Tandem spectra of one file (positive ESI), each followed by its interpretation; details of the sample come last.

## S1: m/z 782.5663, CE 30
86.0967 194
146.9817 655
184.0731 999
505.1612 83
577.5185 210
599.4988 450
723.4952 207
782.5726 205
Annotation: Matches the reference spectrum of PC 34:1: C42H82NO8P, ion [M+Na]+. RT 12.5 min.
Assigned peaks: 782.5726: C42H82NNaO8P+ precursor; 599.4988: C37H68NaO4+; 146.9817: C2H5NaO4P+; 86.0967: C5H12N+

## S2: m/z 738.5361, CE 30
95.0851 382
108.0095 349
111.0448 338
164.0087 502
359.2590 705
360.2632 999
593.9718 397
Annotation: Unknown. RT 12.5 min.

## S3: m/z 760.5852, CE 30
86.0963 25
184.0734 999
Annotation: Likely formula C42H82NO8P ([M+H]+, ion C42H83NO8P+). Likely class: Glycerophospholipids. RT 12.4 min.
Assigned peaks: 184.0734: C5H15NO4P+

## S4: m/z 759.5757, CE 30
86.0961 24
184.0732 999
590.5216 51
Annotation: No annotation. RT 12.5 min.

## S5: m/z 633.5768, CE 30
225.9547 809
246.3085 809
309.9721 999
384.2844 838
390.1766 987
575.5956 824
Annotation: No confident match or formula. RT 12.4 min.

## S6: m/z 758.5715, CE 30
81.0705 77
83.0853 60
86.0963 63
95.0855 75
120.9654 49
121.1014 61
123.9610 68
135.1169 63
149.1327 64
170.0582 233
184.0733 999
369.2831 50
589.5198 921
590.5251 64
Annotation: [M+H]+ of PC 34:2, C42H80NO8P (rule-based lipid annotation). RT 12.4 min.
Assigned peaks: 589.5198: C38H69O4+; 184.0733: C5H15NO4P+; 170.0582: C4H13NO4P+; 149.1327: C11H17+; 135.1169: C10H15+; 121.1014: C9H13+; 95.0855: C7H11+; 86.0963: C5H12N+; 83.0853: C6H11+; 81.0705: C6H9+

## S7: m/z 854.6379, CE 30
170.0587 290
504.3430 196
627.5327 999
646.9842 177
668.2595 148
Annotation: Unassigned. RT 12.5 min.

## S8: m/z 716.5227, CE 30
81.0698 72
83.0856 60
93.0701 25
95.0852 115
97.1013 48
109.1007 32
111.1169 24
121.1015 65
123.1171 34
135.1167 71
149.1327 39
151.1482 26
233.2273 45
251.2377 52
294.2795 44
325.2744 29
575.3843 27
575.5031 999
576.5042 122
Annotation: PE 34:2, C39H74NO8P, [M+H]+; phosphatidylethanolamine by its class-specific fragments. RT 12.4 min.
Assigned peaks: 575.5031: C37H67O4+; 294.2795: C19H36NO+; 135.1167: C10H15+; 121.1015: C9H13+; 97.1013: C7H13+; 95.0852: C7H11+; 83.0856: C6H11+; 81.0698: C6H9+

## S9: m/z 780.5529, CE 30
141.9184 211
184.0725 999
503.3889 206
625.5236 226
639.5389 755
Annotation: The ion is C44H79NO8P+. RT 12.5 min.
Assigned peaks: 184.0725: C5H15NO4P+

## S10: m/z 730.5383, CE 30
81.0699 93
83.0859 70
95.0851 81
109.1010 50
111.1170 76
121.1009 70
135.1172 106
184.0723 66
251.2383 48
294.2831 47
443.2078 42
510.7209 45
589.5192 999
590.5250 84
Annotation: The ion is C40H77NO8P+. Likely class: Glycerophospholipids. RT 12.5 min.
Assigned peaks: 589.5192: C38H69O4+; 184.0723: C5H15NO4P+; 135.1172: C10H15+; 121.1009: C9H13+; 111.1170: C8H15+; 109.1010: C8H13+; 95.0851: C7H11+; 83.0859: C6H11+; 81.0699: C6H9+

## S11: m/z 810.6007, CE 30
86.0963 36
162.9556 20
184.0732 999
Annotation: phosphatidylcholine; PC 38:4; C46H84NO8P; [M+H]+. RT 12.4 min.
Assigned peaks: 184.0732: C5H15NO4P+

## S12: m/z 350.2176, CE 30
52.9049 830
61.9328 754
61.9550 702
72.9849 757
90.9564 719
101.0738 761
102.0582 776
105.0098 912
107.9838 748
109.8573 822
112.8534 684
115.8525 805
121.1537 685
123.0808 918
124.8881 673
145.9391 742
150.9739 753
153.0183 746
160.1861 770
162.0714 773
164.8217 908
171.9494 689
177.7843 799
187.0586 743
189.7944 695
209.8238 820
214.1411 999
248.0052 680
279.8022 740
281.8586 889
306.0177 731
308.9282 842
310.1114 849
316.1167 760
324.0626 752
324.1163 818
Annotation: Not annotated. RT 12.4 min.

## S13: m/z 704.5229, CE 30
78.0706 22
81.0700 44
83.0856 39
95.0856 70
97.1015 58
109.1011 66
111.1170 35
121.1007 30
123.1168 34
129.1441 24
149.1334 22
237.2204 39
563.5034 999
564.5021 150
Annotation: Fragments are those of a phosphatidylethanolamine. Mass fits PE 33:1, C38H74NO8P, as [M+H]+. RT 12.4 min.
Assigned peaks: 563.5034: C36H67O4+; 109.1011: C8H13+; 97.1015: C7H13+; 95.0856: C7H11+; 81.0700: C6H9+

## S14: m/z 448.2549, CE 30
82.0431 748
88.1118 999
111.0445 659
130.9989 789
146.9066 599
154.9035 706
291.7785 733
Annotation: Unknown. RT 12.4 min.

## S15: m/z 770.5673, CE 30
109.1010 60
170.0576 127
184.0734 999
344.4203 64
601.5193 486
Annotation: The ion is C43H81NO8P+. RT 12.4 min.
Assigned peaks: 601.5193: C39H69O4+; 184.0734: C5H15NO4P+; 170.0576: C4H13NO4P+; 109.1010: C8H13+

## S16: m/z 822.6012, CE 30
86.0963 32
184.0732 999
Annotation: Ion formula probably C47H85NO8P+. RT 12.5 min.
Assigned peaks: 184.0732: C5H15NO4P+

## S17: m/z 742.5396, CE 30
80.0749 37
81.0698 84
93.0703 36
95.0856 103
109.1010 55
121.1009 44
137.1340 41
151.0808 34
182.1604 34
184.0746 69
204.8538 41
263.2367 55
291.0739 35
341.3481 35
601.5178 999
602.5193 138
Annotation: The ion is C41H77NO8P+. Likely class: Glycerophospholipids. RT 12.5 min.
Assigned peaks: 601.5178: C39H69O4+; 263.2367: C18H31O+; 184.0746: C12H10NO+; 121.1009: C9H13+; 109.1010: C8H13+; 95.0856: C7H11+; 81.0698: C6H9+

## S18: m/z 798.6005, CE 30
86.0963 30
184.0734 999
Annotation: Ion formula probably C45H85NO8P+. RT 12.4 min.
Assigned peaks: 184.0734: C5H15NO4P+

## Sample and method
Organism: Caenorhabditis elegans
Acquired on: Thermo Orbitrap ID-X Tribrid
Medium: NGM plates with OP50, 51 mM NaCl
Genotype: wild type
Method: positive mode lipidomics, C18
Material: whole worms (day 1 adults)
Time: day 1 adult
This injection: sample source: C.Elegans tissue
Study: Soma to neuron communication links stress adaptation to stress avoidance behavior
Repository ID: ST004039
